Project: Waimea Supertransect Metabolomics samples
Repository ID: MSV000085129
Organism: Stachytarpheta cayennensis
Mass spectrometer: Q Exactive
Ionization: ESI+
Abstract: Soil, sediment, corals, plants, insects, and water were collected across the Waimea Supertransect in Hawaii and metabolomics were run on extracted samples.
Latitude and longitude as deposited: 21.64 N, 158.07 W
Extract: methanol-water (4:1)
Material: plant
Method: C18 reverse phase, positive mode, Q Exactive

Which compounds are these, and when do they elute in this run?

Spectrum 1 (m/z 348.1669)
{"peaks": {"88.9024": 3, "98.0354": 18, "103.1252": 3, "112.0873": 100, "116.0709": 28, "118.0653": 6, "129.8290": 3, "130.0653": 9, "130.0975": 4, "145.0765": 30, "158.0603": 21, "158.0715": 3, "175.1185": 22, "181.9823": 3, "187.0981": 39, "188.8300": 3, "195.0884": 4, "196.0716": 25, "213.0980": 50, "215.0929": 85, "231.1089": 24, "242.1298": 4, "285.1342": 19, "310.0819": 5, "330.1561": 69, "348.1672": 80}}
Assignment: Likely formula C16H21N5O4 ([M+H]+, ion C16H22N5O4+). (p = 0.97). Retention 1.3 min.
Assigned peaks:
  98.0354: C3H4N3O+
  112.0873: C5H10N3+
  116.0709: C5H10NO2+
  118.0653: C8H8N+
  130.0653: C9H8N+
  145.0765: C9H9N2+
  158.0603: C10H8NO+ loss of C6H14N4O3
  175.1185: C6H15N4O2+ loss of C10H7NO2
  187.0981: C10H11N4+ loss of C6H11NO4
  196.0716: C8H10N3O3+ loss of C8H12N2O
  213.0980: C8H13N4O3+ loss of C8H9NO
  215.0929: C11H11N4O+ loss of C5H11NO3
  231.1089: C8H15N4O4+ loss of C8H7N
  285.1342: C15H17N4O2+ loss of CH5NO2
  330.1561: C16H20N5O3+ loss of H2O
  348.1672: precursor

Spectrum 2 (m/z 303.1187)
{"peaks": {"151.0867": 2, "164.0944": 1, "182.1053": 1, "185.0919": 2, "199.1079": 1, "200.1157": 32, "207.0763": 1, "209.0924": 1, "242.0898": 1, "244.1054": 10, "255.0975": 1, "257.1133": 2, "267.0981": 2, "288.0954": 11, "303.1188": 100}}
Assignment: Likely formula C12H18N2O7 ([M+H]+, ion C12H19N2O7+). Class: Carboxylic acids and derivatives. (p = 0.98). Retention 0.7 min.
Assigned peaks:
  151.0867: C8H11N2O+ loss of C4H8O6
  185.0919: C8H13N2O3+ loss of C4H6O4
  244.1054: C10H16N2O5+•
  257.1133: C11H17N2O5+ loss of CH2O2
  267.0981: C12H15N2O5+ loss of 2 H2O
  288.0954: C11H16N2O7+•
  303.1188: precursor
Chance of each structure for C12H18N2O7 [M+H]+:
  Mycosporine-2-glycine, COC1=C(NCC(=O)O)CC(O)(CO)CC1=NCC(=O)O 0.35
  CNC1=C(OC)C(=NC(C(=O)O)C(=O)O)CC(O)(CO)C1 (in silico) 0.05
  CCN=C1CC(O)(C(=O)O)C(O)C(NCC(=O)O)=C1OC (in silico) 0.03
  other 0.57

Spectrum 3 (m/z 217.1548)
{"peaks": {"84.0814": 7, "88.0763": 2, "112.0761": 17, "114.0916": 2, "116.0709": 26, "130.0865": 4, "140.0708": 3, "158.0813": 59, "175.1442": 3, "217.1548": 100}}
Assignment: Composition C10H21N2O3+; not identified further. Class: Carboxylic acids and derivatives. (p = 1.00). Retention 0.6 min.
Assigned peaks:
  84.0814: C5H10N+ loss of C5H11NO3
  112.0761: C6H10NO+ loss of C4H11NO2
  116.0709: C5H10NO2+ loss of C5H11NO
  130.0865: C6H12NO2+ loss of C4H9NO
  140.0708: C7H10NO2+ loss of C3H11NO
  158.0813: C7H12NO3+ loss of C3H9N
  175.1442: C8H19N2O2+ loss of C2H2O
  217.1548: precursor

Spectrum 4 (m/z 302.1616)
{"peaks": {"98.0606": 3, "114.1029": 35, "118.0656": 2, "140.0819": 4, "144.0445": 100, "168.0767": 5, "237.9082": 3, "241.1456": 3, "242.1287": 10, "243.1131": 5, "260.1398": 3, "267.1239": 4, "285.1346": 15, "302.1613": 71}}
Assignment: Likely formula C15H19N5O2 ([M+H]+, ion C15H20N5O2+). Class: Indoles and derivatives. (p = 0.97). Retention 3.1 min.
Assigned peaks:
  114.1029: C5H12N3+ loss of C10H8N2O2
  144.0445: C9H6NO+ loss of C6H14N4O
  168.0767: C7H10N3O2+ loss of C8H10N2
  242.1287: C14H16N3O+ loss of CH4N2O
  243.1131: C14H15N2O2+ loss of CH5N3
  285.1346: C15H17N4O2+ loss of NH3
  302.1613: precursor
Chance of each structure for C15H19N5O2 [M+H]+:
  N=C(N)NCCCCNC(=O)C(=O)c1c[nH]c2ccccc12 (in silico) 0.19
  other 0.81

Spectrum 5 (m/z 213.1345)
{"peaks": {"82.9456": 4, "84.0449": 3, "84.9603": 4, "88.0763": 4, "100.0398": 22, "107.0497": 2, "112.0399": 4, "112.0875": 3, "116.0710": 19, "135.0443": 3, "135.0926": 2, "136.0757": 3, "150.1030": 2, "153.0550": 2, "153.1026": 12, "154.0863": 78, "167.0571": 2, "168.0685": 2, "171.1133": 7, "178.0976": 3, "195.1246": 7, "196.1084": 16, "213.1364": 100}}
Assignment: Composition C9H17N4O2+; not identified further. (p = 0.99). Retention 0.8 min.
Assigned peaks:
  88.0763: C4H10NO+ loss of C5H7N3O
  100.0398: C4H6NO2+ loss of C5H11N3
  112.0399: C5H6NO2+ loss of C4H11N3
  116.0710: C5H10NO2+ loss of C4H7N3
  153.1026: C8H13N2O+ loss of CH4N2O
  154.0863: C8H12NO2+ loss of CH5N3
  171.1133: C8H15N2O2+ loss of CH2N2
  195.1246: C9H15N4O+ loss of H2O
  196.1084: C9H14N3O2+ loss of NH3
  213.1364: precursor

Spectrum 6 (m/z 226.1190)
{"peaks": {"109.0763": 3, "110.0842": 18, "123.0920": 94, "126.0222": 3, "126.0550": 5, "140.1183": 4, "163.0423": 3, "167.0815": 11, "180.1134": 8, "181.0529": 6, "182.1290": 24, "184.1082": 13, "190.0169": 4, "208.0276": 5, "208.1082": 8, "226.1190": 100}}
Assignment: Likely formula C10H15N3O3 ([M+H]+, ion C10H16N3O3+). Class: Carboxylic acids and derivatives. (p = 0.98). Retention 0.7 min.
Assigned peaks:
  123.0920: C7H11N2+ loss of C3H5NO3
  126.0550: C6H8NO2+ loss of C4H8N2O
  140.1183: C7H14N3+ loss of C3H2O3
  167.0815: C8H11N2O2+ loss of C2H5NO
  180.1134: C9H14N3O+ loss of CH2O2
  182.1290: C9H16N3O+ loss of CO2
  184.1082: C8H14N3O2+ loss of C2H2O
  208.1082: C10H14N3O2+ loss of H2O
  226.1190: precursor
Chance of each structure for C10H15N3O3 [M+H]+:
  CC(=O)NC(Cc1cnc(C)n1C)C(=O)O (in silico) 0.14
  CC(=O)NC(Cc1c(C)ncn1C)C(=O)O (in silico) 0.03
  other 0.83

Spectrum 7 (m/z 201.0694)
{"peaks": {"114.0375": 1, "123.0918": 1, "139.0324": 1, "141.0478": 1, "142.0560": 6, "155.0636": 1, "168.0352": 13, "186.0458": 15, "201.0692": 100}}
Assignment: Likely formula C8H12N2O2S ([M+H]+, ion C8H13N2O2S+). (p = 0.87). Retention 0.8 min.
Assigned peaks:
  114.0375: C5H8NS+ loss of C3H5NO2
  123.0918: C7H11N2+ loss of CH2O2S
  139.0324: C6H7N2S+ loss of C2H6O2
  141.0478: C6H9N2S+ loss of C2H4O2
  155.0636: C7H11N2S+ loss of CH2O2
  168.0352: C7H8N2OS+•
  186.0458: C7H10N2O2S+•
  201.0692: precursor

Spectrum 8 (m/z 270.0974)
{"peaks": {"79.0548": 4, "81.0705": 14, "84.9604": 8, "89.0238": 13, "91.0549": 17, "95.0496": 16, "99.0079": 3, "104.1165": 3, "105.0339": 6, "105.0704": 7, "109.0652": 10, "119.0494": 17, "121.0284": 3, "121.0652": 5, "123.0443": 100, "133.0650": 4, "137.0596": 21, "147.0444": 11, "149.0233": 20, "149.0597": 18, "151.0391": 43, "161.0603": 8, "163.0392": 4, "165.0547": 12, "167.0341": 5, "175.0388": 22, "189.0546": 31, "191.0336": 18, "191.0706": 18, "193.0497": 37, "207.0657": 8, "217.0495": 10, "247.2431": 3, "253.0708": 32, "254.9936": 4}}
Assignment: Likely formula C12H12O6 ([M+NH4]+, ion C12H16NO6+). (p = 0.92). Retention 2.9 min.
Assigned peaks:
  79.0548: C6H7+ loss of C6H9NO6
  81.0705: C6H9+ loss of C6H7NO6
  89.0238: C3H5O3+ loss of C9H11NO3
  91.0549: C7H7+ loss of C5H9NO6
  95.0496: C6H7O+ loss of C6H9NO5
  105.0339: C7H5O+ loss of C5H11NO5
  105.0704: C8H9+ loss of C4H7NO6
  109.0652: C7H9O+ loss of C5H7NO5
  119.0494: C8H7O+ loss of C4H9NO5
  121.0652: C8H9O+ loss of C4H7NO5
  123.0443: C7H7O2+ loss of C5H9NO4
  137.0596: C8H9O2+ loss of C4H7NO4
  147.0444: C9H7O2+ loss of C3H9NO4
  149.0233: C8H5O3+ loss of C4H11NO3
  149.0597: C9H9O2+ loss of C3H7NO4
  151.0391: C8H7O3+ loss of C4H9NO3
  161.0603: C10H9O2+ loss of C2H7NO4
  163.0392: C9H7O3+ loss of C3H9NO3
  165.0547: C9H9O3+ loss of C3H7NO3
  167.0341: C8H7O4+ loss of C4H9NO2
  175.0388: C10H7O3+ loss of C2H9NO3
  189.0546: C11H9O3+ loss of CH7NO3
  191.0336: C10H7O4+ loss of C2H9NO2
  191.0706: C11H11O3+ loss of CH5NO3
  193.0497: C10H9O4+ loss of C2H7NO2
  207.0657: C11H11O4+ loss of CH5NO2
  217.0495: C12H9O4+ loss of 2 H2O + NH3
  253.0708: C12H13O6+ loss of NH3

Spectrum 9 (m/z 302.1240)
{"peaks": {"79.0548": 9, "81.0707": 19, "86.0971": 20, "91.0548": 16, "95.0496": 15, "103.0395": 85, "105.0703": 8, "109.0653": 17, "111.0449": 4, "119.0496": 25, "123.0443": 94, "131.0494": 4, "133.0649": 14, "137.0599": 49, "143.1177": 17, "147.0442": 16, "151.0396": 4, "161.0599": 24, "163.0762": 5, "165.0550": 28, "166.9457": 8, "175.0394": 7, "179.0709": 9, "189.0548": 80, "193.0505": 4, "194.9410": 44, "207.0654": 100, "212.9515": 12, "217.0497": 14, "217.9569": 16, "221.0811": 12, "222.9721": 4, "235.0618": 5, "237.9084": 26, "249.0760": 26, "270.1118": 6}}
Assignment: Composition C13H20NO7+; not identified further. (p = 0.95). Retention 2.9 min.
Assigned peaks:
  79.0548: C6H7+
  81.0707: C6H9+
  91.0548: C7H7+
  95.0496: C6H7O+
  103.0395: C4H7O3+ loss of C9H13NO4
  105.0703: C8H9+ loss of C5H11NO7
  109.0653: C7H9O+ loss of C6H11NO6
  111.0449: C6H7O2+ loss of C7H13NO5
  119.0496: C8H7O+ loss of C5H13NO6
  123.0443: C7H7O2+ loss of C6H13NO5
  131.0494: C9H7O+ loss of C4H13NO6
  133.0649: C9H9O+ loss of C4H11NO6
  137.0599: C8H9O2+ loss of C5H11NO5
  147.0442: C9H7O2+ loss of C4H13NO5
  151.0396: C8H7O3+ loss of C5H13NO4
  161.0599: C10H9O2+ loss of C3H11NO5
  163.0762: C10H11O2+ loss of C3H9NO5
  165.0550: C9H9O3+ loss of C4H11NO4
  175.0394: C10H7O3+ loss of C3H13NO4
  179.0709: C10H11O3+ loss of C3H9NO4
  189.0548: C11H9O3+ loss of C2H11NO4
  207.0654: C11H11O4+ loss of C2H9NO3
  217.0497: C12H9O4+ loss of CH11NO3
  221.0811: C12H13O4+ loss of CH7NO3
  249.0760: C13H13O5+ loss of 2 H2O + NH3

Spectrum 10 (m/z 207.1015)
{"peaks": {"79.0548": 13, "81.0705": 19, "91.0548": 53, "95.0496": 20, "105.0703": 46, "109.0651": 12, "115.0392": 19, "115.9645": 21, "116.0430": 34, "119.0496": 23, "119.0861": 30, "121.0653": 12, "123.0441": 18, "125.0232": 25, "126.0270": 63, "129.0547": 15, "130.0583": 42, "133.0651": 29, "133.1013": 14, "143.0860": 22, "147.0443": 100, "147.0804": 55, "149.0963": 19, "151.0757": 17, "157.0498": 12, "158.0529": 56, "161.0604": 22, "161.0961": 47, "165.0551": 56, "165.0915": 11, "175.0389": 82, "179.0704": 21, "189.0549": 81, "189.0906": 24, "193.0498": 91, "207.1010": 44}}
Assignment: Composition C12H15O3+; not identified further. (p = 0.99). Retention 3.1 min.
Assigned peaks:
  79.0548: C6H7+ loss of C6H8O3
  81.0705: C6H9+ loss of C6H6O3
  91.0548: C7H7+ loss of C5H8O3
  95.0496: C6H7O+ loss of C6H8O2
  105.0703: C8H9+ loss of C4H6O3
  109.0651: C7H9O+ loss of C5H6O2
  115.0392: C5H7O3+ loss of C7H8
  119.0496: C8H7O+ loss of C4H8O2
  119.0861: C9H11+ loss of C3H4O3
  121.0653: C8H9O+ loss of C4H6O2
  123.0441: C7H7O2+ loss of C5H8O
  125.0232: C6H5O3+ loss of C6H10
  129.0547: C6H9O3+ loss of C6H6
  133.0651: C9H9O+ loss of C3H6O2
  133.1013: C10H13+ loss of C2H2O3
  143.0860: C11H11+ loss of CH2O2 + H2O
  147.0443: C9H7O2+ loss of C3H8O
  147.0804: C10H11O+ loss of C2H4O2
  149.0963: C10H13O+ loss of C2H2O2
  151.0757: C9H11O2+ loss of C3H4O
  161.0604: C10H9O2+ loss of C2H6O
  161.0961: C11H13O+ loss of CH2O2
  165.0551: C9H9O3+ loss of C3H6
  165.0915: C10H13O2+ loss of C2H2O
  179.0704: C10H11O3+ loss of C2H4
  189.0906: C12H13O2+ loss of H2O
  207.1010: precursor

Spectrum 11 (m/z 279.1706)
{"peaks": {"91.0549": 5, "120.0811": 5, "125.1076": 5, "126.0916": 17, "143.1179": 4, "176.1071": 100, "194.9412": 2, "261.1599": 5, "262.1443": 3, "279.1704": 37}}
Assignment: Likely formula C15H22N2O3 ([M+H]+, ion C15H23N2O3+). Class: Carboxylic acids and derivatives. (p = 0.90). Retention 2.4 min.
Assigned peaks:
  91.0549: C7H7+ loss of C8H16N2O3
  120.0811: C8H10N+ loss of C7H13NO3
  125.1076: C7H13N2+ loss of C8H10O3
  126.0916: C7H12NO+ loss of C8H11NO2
  143.1179: C7H15N2O+ loss of C8H8O2
  176.1071: C11H14NO+ loss of C4H9NO2
  261.1599: C15H21N2O2+ loss of H2O
  279.1704: precursor
Chance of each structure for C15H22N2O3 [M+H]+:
  O=C(O)CCCNCCCNC(=O)Cc1ccccc1 (in silico) 0.18
  other 0.82

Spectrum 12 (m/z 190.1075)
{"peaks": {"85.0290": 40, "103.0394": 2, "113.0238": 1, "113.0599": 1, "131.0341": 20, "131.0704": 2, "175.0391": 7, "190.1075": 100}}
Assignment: Composition C8H16NO4+; not identified further. (p = 1.00). Retention 0.7 min.
Assigned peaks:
  85.0290: C4H5O2+ loss of C4H11NO2
  103.0394: C4H7O3+ loss of C4H9NO
  131.0341: C5H7O4+ loss of C3H9N
  131.0704: C6H11O3+ loss of C2H5NO
  190.1075: precursor

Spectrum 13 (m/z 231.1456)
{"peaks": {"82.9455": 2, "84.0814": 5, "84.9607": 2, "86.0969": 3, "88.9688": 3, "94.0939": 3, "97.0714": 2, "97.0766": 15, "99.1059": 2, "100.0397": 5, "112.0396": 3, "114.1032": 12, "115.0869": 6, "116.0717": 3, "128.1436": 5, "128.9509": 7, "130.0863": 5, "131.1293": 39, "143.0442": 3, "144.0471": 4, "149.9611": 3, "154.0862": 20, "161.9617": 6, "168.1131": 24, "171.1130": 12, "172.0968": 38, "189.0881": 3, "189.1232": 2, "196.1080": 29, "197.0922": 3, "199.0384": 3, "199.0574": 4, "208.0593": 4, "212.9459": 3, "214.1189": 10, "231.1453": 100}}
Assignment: Likely formula C9H18N4O3 ([M+H]+, ion C9H19N4O3+). (p = 0.95). Retention 0.8 min.
Assigned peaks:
  84.0814: C5H10N+ loss of C4H9N3O3
  86.0969: C5H12N+ loss of C4H7N3O3
  97.0766: C5H9N2+ loss of C4H10N2O3
  100.0397: C4H6NO2+ loss of C5H13N3O
  112.0396: C5H6NO2+ loss of C4H13N3O
  114.1032: C5H12N3+ loss of C4H7NO3
  115.0869: C5H11N2O+ loss of C4H8N2O2
  116.0717: C5H10NO2+ loss of C4H9N3O
  128.1436: C8H18N+ loss of CHN3O3
  130.0863: C6H12NO2+ loss of C3H7N3O
  131.1293: C5H15N4+ loss of C4H4O3
  154.0862: C8H12NO2+ loss of CH7N3O
  168.1131: C8H14N3O+ loss of CH5NO2
  171.1130: C8H15N2O2+ loss of CH4N2O
  172.0968: C8H14NO3+ loss of CH5N3
  189.1232: C8H17N2O3+ loss of CH2N2
  196.1080: C9H14N3O2+ loss of H2O + NH3
  214.1189: C9H16N3O3+ loss of NH3
  231.1453: precursor
Chance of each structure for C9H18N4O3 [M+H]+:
  N=C(N)NCCCCNC(=O)CCC(=O)O (in silico) 0.23
  other 0.77

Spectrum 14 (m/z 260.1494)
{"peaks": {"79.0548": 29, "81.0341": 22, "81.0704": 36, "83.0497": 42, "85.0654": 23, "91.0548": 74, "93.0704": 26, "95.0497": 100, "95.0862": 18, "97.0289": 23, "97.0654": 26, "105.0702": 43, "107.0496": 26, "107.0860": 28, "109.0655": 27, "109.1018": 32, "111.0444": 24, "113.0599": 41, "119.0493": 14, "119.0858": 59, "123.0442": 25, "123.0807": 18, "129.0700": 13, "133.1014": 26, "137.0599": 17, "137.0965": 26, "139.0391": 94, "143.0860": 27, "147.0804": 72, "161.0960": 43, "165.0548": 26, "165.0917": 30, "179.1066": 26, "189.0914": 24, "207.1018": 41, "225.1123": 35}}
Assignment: Likely formula C12H18O5 ([M+NH4]+, ion C12H22NO5+). (p = 1.00). Retention 3.0 min.
Assigned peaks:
  79.0548: C6H7+ loss of C6H15NO5
  81.0341: C5H5O+ loss of C7H17NO4
  81.0704: C6H9+ loss of C6H13NO5
  83.0497: C5H7O+ loss of C7H15NO4
  85.0654: C5H9O+ loss of C7H13NO4
  91.0548: C7H7+ loss of C5H15NO5
  93.0704: C7H9+ loss of C5H13NO5
  95.0497: C6H7O+ loss of C6H15NO4
  95.0862: C7H11+ loss of C5H11NO5
  97.0289: C5H5O2+ loss of C7H17NO3
  97.0654: C6H9O+ loss of C6H13NO4
  105.0702: C8H9+ loss of C4H13NO5
  107.0496: C7H7O+ loss of C5H15NO4
  107.0860: C8H11+ loss of C4H11NO5
  109.0655: C7H9O+ loss of C5H13NO4
  109.1018: C8H13+ loss of C4H9NO5
  111.0444: C6H7O2+ loss of C6H15NO3
  113.0599: C6H9O2+ loss of C6H13NO3
  119.0493: C8H7O+ loss of C4H15NO4
  119.0858: C9H11+ loss of C3H11NO5
  123.0442: C7H7O2+ loss of C5H15NO3
  123.0807: C8H11O+ loss of C4H11NO4
  129.0700: C10H9+ loss of C2H13NO5
  133.1014: C10H13+ loss of C2H9NO5
  137.0599: C8H9O2+ loss of C4H13NO3
  137.0965: C9H13O+ loss of C3H9NO4
  139.0391: C7H7O3+ loss of C5H15NO2
  143.0860: C11H11+ loss of CH11NO5
  147.0804: C10H11O+ loss of C2H11NO4
  161.0960: C11H13O+ loss of CH9NO4
  165.0548: C9H9O3+ loss of C3H13NO2
  165.0917: C10H13O2+ loss of C2H9NO3
  179.1066: C11H15O2+ loss of CH7NO3
  189.0914: C12H13O2+ loss of H9NO3
  207.1018: C12H15O3+ loss of 2 H2O + NH3
  225.1123: C12H17O4+ loss of H2O + NH3

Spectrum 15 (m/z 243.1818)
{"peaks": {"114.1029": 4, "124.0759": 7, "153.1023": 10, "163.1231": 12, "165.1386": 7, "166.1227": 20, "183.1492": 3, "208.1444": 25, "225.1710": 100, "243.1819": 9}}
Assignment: Likely formula C11H22N4O2 ([M+H]+, ion C11H23N4O2+). (p = 0.87). Retention 1.3 min.
Assigned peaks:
  114.1029: C5H12N3+ loss of C6H11NO2
  124.0759: C7H10NO+ loss of C4H13N3O
  153.1023: C8H13N2O+ loss of C3H10N2O
  163.1231: C10H15N2+ loss of CH8N2O2
  165.1386: C10H17N2+ loss of CH6N2O2
  166.1227: C10H16NO+ loss of CH7N3O
  208.1444: C11H18N3O+ loss of H2O + NH3
  225.1710: C11H21N4O+ loss of H2O
  243.1819: precursor
Chance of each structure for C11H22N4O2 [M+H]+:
  CC(=O)CCCC(=O)NCCCCNC(=N)N (in silico) 0.11
  other 0.89

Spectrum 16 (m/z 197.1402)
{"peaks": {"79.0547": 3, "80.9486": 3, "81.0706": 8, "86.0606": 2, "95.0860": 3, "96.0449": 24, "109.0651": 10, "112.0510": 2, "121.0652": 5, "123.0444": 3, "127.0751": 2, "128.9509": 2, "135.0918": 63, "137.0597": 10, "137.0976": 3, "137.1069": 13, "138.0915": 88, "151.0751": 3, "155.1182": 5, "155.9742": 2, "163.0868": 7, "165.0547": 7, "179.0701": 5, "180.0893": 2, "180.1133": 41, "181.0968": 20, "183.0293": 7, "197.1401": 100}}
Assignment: Ion formula probably C9H17N4O+. (p = 0.86). Retention 0.8 min.
Assigned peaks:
  81.0706: C6H9+ loss of C3H8N4O
  96.0449: C5H6NO+ loss of C4H11N3
  109.0651: C7H9O+ loss of C2H8N4
  135.0918: C8H11N2+ loss of CH6N2O
  137.1069: C8H13N2+ loss of CH4N2O
  138.0915: C8H12NO+ loss of CH5N3
  155.1182: C8H15N2O+ loss of CH2N2
  180.1133: C9H14N3O+ loss of NH3
  197.1401: precursor

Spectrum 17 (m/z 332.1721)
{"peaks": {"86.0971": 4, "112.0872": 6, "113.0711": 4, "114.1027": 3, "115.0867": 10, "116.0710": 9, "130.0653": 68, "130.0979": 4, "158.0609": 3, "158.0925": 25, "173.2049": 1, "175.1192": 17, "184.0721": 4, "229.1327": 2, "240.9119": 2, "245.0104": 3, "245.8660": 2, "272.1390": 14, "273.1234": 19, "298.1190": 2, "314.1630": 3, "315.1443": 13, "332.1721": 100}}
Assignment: Likely formula C16H21N5O3 ([M+H]+, ion C16H22N5O3+). Class: Carboxylic acids and derivatives. (p = 0.95). Retention 2.7 min.
Assigned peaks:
  86.0971: C5H12N+
  112.0872: C5H10N3+
  113.0711: C5H9N2O+
  115.0867: C5H11N2O+
  116.0710: C5H10NO2+
  130.0653: C9H8N+
  130.0979: C5H12N3O+
  158.0609: C10H8NO+ loss of C6H14N4O2
  158.0925: C6H12N3O2+ loss of C10H10N2O
  175.1192: C6H15N4O2+ loss of C10H7NO
  184.0721: C7H10N3O3+ loss of C9H12N2
  272.1390: C15H18N3O2+ loss of CH4N2O
  273.1234: C15H17N2O3+ loss of CH5N3
  314.1630: C16H20N5O2+ loss of H2O
  332.1721: precursor
Chance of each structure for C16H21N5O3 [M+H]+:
  N=C(N)NCCCC(NC(=O)Cc1c[nH]c2ccccc12)C(=O)O (in silico) 0.22
  other 0.78

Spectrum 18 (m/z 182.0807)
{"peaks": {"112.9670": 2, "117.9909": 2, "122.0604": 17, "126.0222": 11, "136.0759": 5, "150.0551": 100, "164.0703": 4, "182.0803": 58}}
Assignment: Likely formula C9H11NO3 ([M+H]+, ion C9H12NO3+). (p = 0.70). Retention 0.9 min.
Assigned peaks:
  122.0604: C7H8NO+ loss of C2H4O2
  136.0759: C8H10NO+ loss of CH2O2
  150.0551: C8H8NO2+ loss of CH4O
  182.0803: precursor
